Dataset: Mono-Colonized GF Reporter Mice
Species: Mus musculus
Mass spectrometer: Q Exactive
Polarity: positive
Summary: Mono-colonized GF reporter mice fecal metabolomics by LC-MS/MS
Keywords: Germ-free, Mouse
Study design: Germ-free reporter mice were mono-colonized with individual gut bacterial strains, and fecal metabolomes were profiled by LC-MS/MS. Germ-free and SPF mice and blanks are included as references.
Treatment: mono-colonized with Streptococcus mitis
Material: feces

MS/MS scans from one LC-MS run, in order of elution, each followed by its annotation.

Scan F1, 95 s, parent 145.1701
58.0656 <5> [C3H8N+];
72.0810 <11> [C4H10N+];
81.0700 <7>;
84.9598 <22>;
85.0286 <5>;
99.0442 <10>;
100.0757 <8>;
100.1121 <100> [C6H14N+];
101.1154 <6>;
109.0649 <8>;
121.9663 <12>;
122.0194 <50>;
127.0393 <5>;
128.0194 <8>
Call: C8H21N2+; most likely C8H20N2 as [M+H]+. No structure assigned. Class: Organonitrogen compounds.

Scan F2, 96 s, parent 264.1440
72.0810 <8>;
80.9480 <8>;
95.0855 <10> [C7H11+];
101.0599 <12> [C5H9O2+];
103.0390 <25> [C4H7O3+];
109.0649 <29> [C7H9O+];
120.0809 <100>;
121.1013 <9> [C9H13+];
123.0807 <23>;
127.0755 <29> [C7H11O2+];
145.0863 <30> [C7H13O3+];
169.0860 <98> [C9H13O3+];
170.0896 <9>;
183.1020 <29> [C10H15O3+]
Call: Composition C11H22NO6+; not identified further.

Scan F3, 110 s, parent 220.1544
90.9768 <38>;
97.0649 <81> [C6H9O+];
99.0442 <10> [C5H7O2+];
115.0756 <100> [C6H11O2+];
116.0789 <10>;
121.1014 <10> [C9H13+];
123.0806 <8>;
125.0599 <17> [C7H9O2+];
143.0707 <29> [C7H11O3+];
167.0705 <14>;
167.1067 <15> [C10H15O2+];
176.0710 <8>;
185.1174 <13> [C10H17O3+];
203.0920 <9>
Call: C10H22NO4+; most likely C10H18O4 as [M+NH4]+. No structure assigned.

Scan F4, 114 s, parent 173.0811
81.0700 <14> [C6H9+];
85.0649 <100> [C5H9O+];
99.0441 <14> [C5H7O2+];
100.1121 <15>;
109.0649 <45> [C7H9O+];
113.0598 <29> [C6H9O2+];
127.0756 <88> [C7H11O2+];
128.0788 <9>;
131.9300 <9>;
137.0600 <12> [C8H9O2+];
148.9772 <8>;
149.9405 <16>;
150.0145 <8>;
155.0705 <44> [C8H11O3+]
Call: Composition C8H13O4+; not identified further.

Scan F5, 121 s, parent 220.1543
59.0496 <14> [C3H7O+];
90.9766 <34>;
97.0648 <16> [C6H9O+];
99.0805 <46> [C6H11O+];
101.0598 <100> [C5H9O2+];
109.0649 <33> [C7H9O+];
111.0441 <24> [C6H7O2+];
121.1013 <31> [C9H13+];
127.0756 <85> [C7H11O2+];
139.1119 <35> [C9H15O+];
145.0862 <33> [C7H13O3+];
149.0960 <25> [C10H13O+];
167.1067 <94> [C10H15O2+];
185.1174 <43> [C10H17O3+]
Call: C10H22NO4+; most likely C10H18O4 as [M+NH4]+. No structure assigned.

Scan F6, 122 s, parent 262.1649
59.0496 <6> [C3H7O+];
97.0649 <4>;
101.0598 <75> [C5H9O2+];
102.0631 <4>;
109.0649 <38> [C7H9O+];
111.0442 <5> [C6H7O2+];
121.1013 <7> [C9H13+];
123.0805 <16>;
167.1065 <4> [C10H15O2+];
169.0860 <100> [C9H13O3+];
170.0893 <10>;
209.1176 <4>;
227.1277 <14> [C12H19O4+];
245.1385 <5> [C12H21O5+]
Call: C12H24NO5+; most likely C12H20O5 as [M+NH4]+. No structure assigned.

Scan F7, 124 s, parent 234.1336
93.0699 <4> [C7H9+];
95.0856 <13> [C7H11+];
97.0648 <100> [C6H9O+];
98.0683 <7>;
111.0806 <23> [C7H11O+];
115.0756 <6> [C6H11O2+];
121.0650 <5> [C8H9O+];
139.0758 <28> [C8H11O2+];
153.0915 <4>;
157.0858 <42> [C8H13O3+];
158.0893 <4>;
193.9314 <3>;
199.0971 <4>;
217.0723 <5>
Call: C10H20NO5+; most likely C10H16O5 as [M+NH4]+. No structure assigned. Class: Lactones.

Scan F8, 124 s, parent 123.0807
67.0546 <9> [C5H7+];
70.0128 <6>;
79.0180 <28> [C5H3O+];
79.0543 <4> [C6H7+];
81.0700 <9> [C6H9+];
88.0232 <12>;
93.0699 <5> [C7H9+];
95.0490 <6> [C6H7O+];
95.0855 <16> [C7H11+];
96.0443 <8>;
97.0647 <4> [C6H9O+];
100.0242 <9>;
112.0394 <5>;
123.0806 <100>
Call: C8H11O+; most likely C8H10O as [M+H]+. No structure assigned.

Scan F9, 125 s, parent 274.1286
74.0967 <20>;
97.0648 <17> [C6H9O+];
99.0441 <12> [C5H7O2+];
101.0598 <100> [C5H9O2+];
109.0650 <13> [C7H9O+];
111.0441 <13> [C6H7O2+];
123.0806 <21>;
151.0755 <17> [C9H11O2+];
153.0548 <21> [C8H9O3+];
173.1174 <22> [C9H17O3+];
183.1019 <25> [C10H15O3+];
211.0967 <26> [C11H15O4+];
239.0911 <12> [C12H15O5+];
257.1020 <19> [C12H17O6+]
Call: Composition C12H20NO6+; not identified further.

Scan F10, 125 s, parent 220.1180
59.0495 <34> [C3H7O+];
85.0285 <62> [C4H5O2+];
90.9767 <34>;
97.0648 <32> [C6H9O+];
99.0805 <44> [C6H11O+];
101.0598 <100> [C5H9O2+];
103.0390 <40> [C4H7O3+];
111.0442 <68> [C6H7O2+];
121.1015 <32>;
125.0599 <33> [C7H9O2+];
127.0754 <44> [C7H11O2+];
139.1119 <31>;
145.0496 <61> [C6H9O4+];
167.1067 <36>
Call: C9H18NO5+; most likely C9H14O5 as [M+NH4]+. No structure assigned.

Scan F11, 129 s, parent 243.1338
69.0702 <7> [C5H9+];
84.0445 <70> [C4H6NO+];
86.0965 <100> [C5H12N+];
101.0598 <17> [C5H9O2+];
109.0649 <27> [C7H9O+];
123.0806 <17>;
129.0661 <40> [C5H9N2O2+];
132.1022 <46> [C6H14NO2+];
151.0390 <5> [C8H7O3+];
169.0860 <37> [C9H13O3+];
169.1336 <6> [C9H17N2O+];
197.1289 <86> [C10H17N2O2+];
198.1323 <10>;
243.1334 <11> [C11H19N2O4+ precursor]
Call: C11H19N2O4+; most likely C11H18N2O4 as [M+H]+. No structure assigned. Class: Carboxylic acids and derivatives.
Chance of each structure for C11H18N2O4 [M+H]+: Pyroglutamylleucine, CC(C)CC(NC(=O)C1CCC(=O)N1)C(=O)O, p=0.13 | CC(C)CC1NC(=O)C(CCC(=O)O)NC1=O, p=0.03 | none of these, p=0.84

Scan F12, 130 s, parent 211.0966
81.0700 <17> [C6H9+];
107.0855 <10> [C8H11+];
109.0649 <97> [C7H9O+];
109.1013 <8> [C8H13+];
110.0682 <8>;
111.0441 <22> [C6H7O2+];
111.0805 <9> [C7H11O+];
123.0417 <19>;
123.0807 <22>;
135.0808 <8> [C9H11O+];
151.0755 <71> [C9H11O2+];
153.0547 <100> [C8H9O3+];
165.0911 <32> [C10H13O2+];
211.0957 <9> [C11H15O4+ precursor]
Call: Composition C11H15O4+; not identified further. Possibly formed in the source.

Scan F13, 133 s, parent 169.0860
79.0544 <6> [C6H7+];
81.0700 <36> [C6H9+];
100.1121 <5>;
109.0649 <100> [C7H9O+];
110.0682 <7>;
111.0442 <21> [C6H7O2+];
111.0806 <4> [C7H11O+];
123.0806 <46>;
124.0840 <4>;
125.1076 <3>;
127.0755 <8> [C7H11O2+];
128.0195 <4>;
151.0754 <5> [C9H11O2+];
169.0860 <11> [C9H13O3+ precursor]
Call: Composition C9H13O3+; not identified further. Possibly formed in the source.

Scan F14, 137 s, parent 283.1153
89.0598 <10> [C4H9O2+];
109.0651 <9> [C7H9O+];
116.0706 <10>;
123.0418 <30> [C5H8NaO2+];
123.0806 <11>;
125.0211 <10> [C4H6NaO3+];
131.0497 <9> [C9H7O+];
146.0604 <22>;
181.0835 <37> [C8H14NaO3+];
188.0708 <40>;
195.1000 <9> [C9H16NaO3+];
209.0786 <100> [C9H14NaO4+];
210.0824 <9>;
283.1156 <94> [C12H20NaO6+ precursor]
Call: C12H20NaO6+; most likely C12H20O6 as [M+Na]+. No structure assigned.

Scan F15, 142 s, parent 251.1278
83.0493 <31> [C5H7O+];
97.0649 <34> [C6H9O+];
104.0345 <15>;
107.0495 <23> [C7H7O+];
111.0443 <18> [C6H7O2+];
123.0809 <11>;
125.0599 <100> [C7H9O2+];
135.0447 <17> [C8H7O2+];
135.0808 <7> [C9H11O+];
175.0753 <8> [C11H11O2+];
205.1231 <19> [C13H17O2+];
233.1178 <9> [C14H17O3+];
234.1494 <14>;
251.1277 <27> [C14H19O4+ precursor]
Call: Composition C14H19O4+; not identified further.

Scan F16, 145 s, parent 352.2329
55.0547 <13> [C4H7+];
59.0496 <18> [C3H7O+];
71.0494 <15> [C4H7O+];
73.0650 <13> [C4H9O+];
95.0856 <20> [C7H11+];
97.0648 <87> [C6H9O+];
99.0441 <100> [C5H7O2+];
101.0598 <64> [C5H9O2+];
111.0806 <22> [C7H11O+];
113.0598 <31> [C6H9O2+];
123.0806 <22>;
125.0600 <29> [C7H9O2+];
131.0706 <62> [C6H11O3+];
139.0756 <17> [C8H11O2+]
Call: C16H34NO7+; most likely C16H30O7 as [M+NH4]+. No structure assigned. Class: Organooxygen compounds.

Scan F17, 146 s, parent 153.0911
72.9374 <6>;
91.0541 <6> [C7H7+];
93.0699 <73> [C7H9+];
95.0491 <7> [C6H7O+];
95.0856 <17> [C7H11+];
97.0649 <13> [C6H9O+];
102.0220 <5>;
107.0856 <9> [C8H11+];
109.1013 <10> [C8H13+];
111.0806 <100> [C7H11O+];
112.0838 <9>;
113.9638 <19>;
130.0170 <11>;
153.0912 <14> [C9H13O2+ precursor]
Call: Composition C9H13O2+; not identified further.

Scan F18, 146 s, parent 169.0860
79.0544 <6> [C6H7+];
81.0700 <42> [C6H9+];
83.0856 <9> [C6H11+];
93.0699 <10> [C7H9+];
107.0856 <12> [C8H11+];
109.0649 <100> [C7H9O+];
110.0682 <7>;
111.0442 <15> [C6H7O2+];
111.0806 <35> [C7H11O+];
123.0806 <37>;
125.0964 <25> [C8H13O+];
127.0756 <7> [C7H11O2+];
153.0912 <6>;
169.0860 <7> [C9H13O3+ precursor]
Call: Composition C9H13O3+; not identified further.

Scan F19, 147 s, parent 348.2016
74.0966 <36>;
88.0758 <8>;
97.0648 <14> [C6H9O+];
101.0597 <26> [C5H9O2+];
109.0650 <48> [C7H9O+];
111.0442 <16> [C6H7O2+];
115.0755 <11> [C6H11O2+];
121.1014 <9> [C9H13+];
123.0807 <18>;
129.0548 <8> [C6H9O3+];
141.0915 <8> [C8H13O2+];
169.0860 <100> [C9H13O3+];
170.0896 <9>;
185.0810 <8> [C9H13O4+]
Call: Composition C16H30NO7+; not identified further.

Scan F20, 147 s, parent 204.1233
81.0700 <17> [C6H9+];
101.0598 <8> [C5H9O2+];
109.0649 <100> [C7H9O+];
110.0682 <10>;
111.0443 <11> [C6H7O2+];
113.0599 <10> [C6H9O2+];
116.0531 <6>;
123.0806 <34>;
127.0756 <11> [C7H11O2+];
141.0913 <35> [C8H13O2+];
151.0754 <10> [C9H11O2+];
169.0859 <100> [C9H13O3+];
170.0895 <10>;
187.0970 <19> [C9H15O4+]
Call: Composition C9H18NO4+; not identified further. Class: Lactones.

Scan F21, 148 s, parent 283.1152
84.0809 <3>;
89.0597 <4>;
95.0854 <4>;
97.0649 <8> [C6H9O+];
115.0755 <6> [C6H11O2+];
123.0417 <5> [C5H8NaO2+];
123.0806 <31>;
125.0211 <6> [C4H6NaO3+];
134.0968 <4>;
193.0862 <4>;
209.0786 <100> [C9H14NaO4+];
210.0822 <11>;
239.1492 <3>;
283.1153 <52> [C12H20NaO6+ precursor]
Call: C12H20NaO6+; most likely C12H20O6 as [M+Na]+. No structure assigned.

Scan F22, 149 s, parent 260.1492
97.0648 <70> [C6H9O+];
99.0441 <45> [C5H7O2+];
109.0649 <36> [C7H9O+];
115.0755 <39> [C6H11O2+];
123.0806 <39>;
137.0965 <22> [C9H13O+];
167.0703 <100> [C9H11O3+];
169.0860 <32> [C9H13O3+];
179.1068 <48> [C11H15O2+];
185.0811 <73> [C9H13O4+];
197.1176 <25> [C11H17O3+];
207.1018 <26> [C12H15O3+];
225.1121 <58> [C12H17O4+];
243.1227 <29> [C12H19O5+]
Call: Composition C12H22NO5+; not identified further.

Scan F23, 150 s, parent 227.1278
90.9767 <16>;
97.0648 <17> [C6H9O+];
100.1121 <21>;
107.0857 <17> [C8H11+];
109.0649 <33> [C7H9O+];
121.1013 <37> [C9H13+];
123.0806 <100>;
131.0707 <22> [C6H11O3+];
135.0808 <16> [C9H11O+];
149.0962 <26> [C10H13O+];
163.1116 <14> [C11H15O+];
167.1067 <16> [C10H15O2+];
169.0860 <51> [C9H13O3+];
227.1275 <14> [C12H19O4+ precursor]
Call: Composition C12H19O4+; not identified further.

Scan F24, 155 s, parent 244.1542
97.0648 <8> [C6H9O+];
101.0598 <10> [C5H9O2+];
109.0649 <11> [C7H9O+];
111.0442 <38> [C6H7O2+];
121.1014 <17> [C9H13+];
123.0807 <10>;
123.1169 <12> [C9H15+];
139.1121 <18> [C9H15O+];
149.0963 <8> [C10H13O+];
167.1068 <100> [C10H15O2+];
168.1102 <11>;
169.0861 <12> [C9H13O3+];
191.1069 <7> [C12H15O2+];
209.1175 <10> [C12H17O3+]
Call: Composition C12H22NO4+; not identified further.

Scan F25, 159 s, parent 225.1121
90.9767 <14>;
109.0649 <26> [C7H9O+];
111.0442 <51> [C6H7O2+];
113.0598 <58> [C6H9O2+];
121.1015 <29> [C9H13+];
123.0806 <52>;
125.0600 <31> [C7H9O2+];
137.0965 <30> [C9H13O+];
153.0548 <25> [C8H9O3+];
165.0912 <100> [C10H13O2+];
167.1069 <12> [C10H15O2+];
179.1069 <17> [C11H15O2+];
183.1019 <32> [C10H15O3+];
225.1119 <11> [C12H17O4+ precursor]
Call: Composition C12H17O4+; not identified further.

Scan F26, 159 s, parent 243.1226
97.0649 <99> [C6H9O+];
101.0598 <24> [C5H9O2+];
109.0649 <35> [C7H9O+];
111.0442 <96> [C6H7O2+];
113.0598 <100> [C6H9O2+];
115.0756 <42> [C6H11O2+];
121.1015 <25> [C9H13+];
123.0807 <89>;
125.0600 <63> [C7H9O2+];
137.0965 <35> [C9H13O+];
139.1120 <28> [C9H15O+];
165.0912 <33> [C10H13O2+];
167.1068 <36> [C10H15O2+];
179.1068 <27> [C11H15O2+]
Call: C12H19O5+; most likely C12H18O5 as [M+H]+. No structure assigned.

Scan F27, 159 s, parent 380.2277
59.0496 <25> [C3H7O+];
74.0967 <32>;
85.0285 <21> [C4H5O2+];
95.0857 <23> [C7H11+];
97.0649 <100> [C6H9O+];
99.0442 <36> [C5H7O2+];
101.0598 <52> [C5H9O2+];
109.0651 <21> [C7H9O+];
111.0806 <24> [C7H11O+];
113.0599 <26> [C6H9O2+];
115.0756 <37> [C6H11O2+];
123.0807 <65>;
125.0601 <33> [C7H9O2+];
131.0704 <41> [C6H11O3+]
Call: Composition C17H34NO8+; not identified further.

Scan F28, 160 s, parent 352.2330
55.0548 <25> [C4H7+];
59.0496 <28> [C3H7O+];
69.0702 <19> [C5H9+];
95.0856 <45> [C7H11+];
97.0649 <100> [C6H9O+];
99.0441 <37> [C5H7O2+];
101.0598 <67> [C5H9O2+];
111.0806 <20> [C7H11O+];
113.0598 <33> [C6H9O2+];
115.0755 <20> [C6H11O2+];
123.0806 <40>;
131.0706 <63> [C6H11O3+];
209.0787 <22>;
265.1410 <33>
Call: C16H34NO7+; most likely C16H30O7 as [M+NH4]+. No structure assigned. Class: Organooxygen compounds.

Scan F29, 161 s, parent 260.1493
85.0285 <17> [C4H5O2+];
97.0649 <48> [C6H9O+];
109.0649 <9> [C7H9O+];
109.1014 <9> [C8H13+];
123.0806 <11>;
137.0964 <13> [C9H13O+];
165.0911 <10> [C10H13O2+];
167.0704 <100> [C9H11O3+];
168.0737 <10>;
179.1069 <23> [C11H15O2+];
183.1018 <10> [C10H15O3+];
185.0812 <83> [C9H13O4+];
207.1018 <16> [C12H15O3+];
225.1122 <21> [C12H17O4+]
Call: Composition C12H22NO5+; not identified further.

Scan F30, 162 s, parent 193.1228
89.0598 <14>;
107.0857 <16> [C8H11+];
109.1013 <14> [C8H13+];
119.0857 <23> [C9H11+];
123.1171 <23> [C9H15+];
133.1015 <15> [C10H13+];
135.0444 <18> [C8H7O2+];
135.0808 <16> [C9H11O+];
147.1171 <67> [C11H15+];
148.1206 <11>;
151.1120 <100> [C10H15O+];
152.1152 <12>;
175.1119 <22> [C12H15O+];
193.1229 <18> [C12H17O2+ precursor]
Call: Composition C12H17O2+; not identified further.

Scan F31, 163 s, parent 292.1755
59.0496 <31> [C3H7O+];
71.0495 <36> [C4H7O+];
73.0651 <94> [C4H9O+];
97.0649 <100> [C6H9O+];
99.0441 <45> [C5H7O2+];
101.0598 <80> [C5H9O2+];
109.0650 <54> [C7H9O+];
111.0806 <50> [C7H11O+];
115.0755 <76> [C6H11O2+];
123.0806 <46>;
125.0599 <29> [C7H9O2+];
169.0860 <85>;
171.1016 <30> [C9H15O3+];
229.1431 <41> [C12H21O4+]
Call: Ion formula probably C13H26NO6+.

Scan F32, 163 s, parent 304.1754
74.0967 <67>;
81.0700 <28> [C6H9+];
95.0856 <29> [C7H11+];
97.0649 <69> [C6H9O+];
99.0440 <25> [C5H7O2+];
101.0598 <44> [C5H9O2+];
109.0649 <53> [C7H9O+];
113.0598 <44> [C6H9O2+];
115.0755 <24> [C6H11O2+];
123.0806 <100>;
127.0757 <22> [C7H11O2+];
141.0914 <93> [C8H13O2+];
169.0861 <47> [C9H13O3+];
183.1020 <26> [C10H15O3+]
Call: Composition C14H26NO6+; not identified further.

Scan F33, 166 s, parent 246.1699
59.0496 <15> [C3H7O+];
101.0598 <84> [C5H9O2+];
113.0598 <33> [C6H9O2+];
119.0857 <17> [C9H11+];
123.0806 <13>;
147.1170 <100> [C11H15+];
148.1205 <13>;
151.1119 <79> [C10H15O+];
152.1152 <11>;
169.1225 <10> [C10H17O2+];
175.1120 <12> [C12H15O+];
193.1227 <37> [C12H17O2+];
211.1331 <91> [C12H19O3+];
212.1362 <12>
Call: C12H24NO4+; most likely C12H20O4 as [M+NH4]+. No structure assigned.
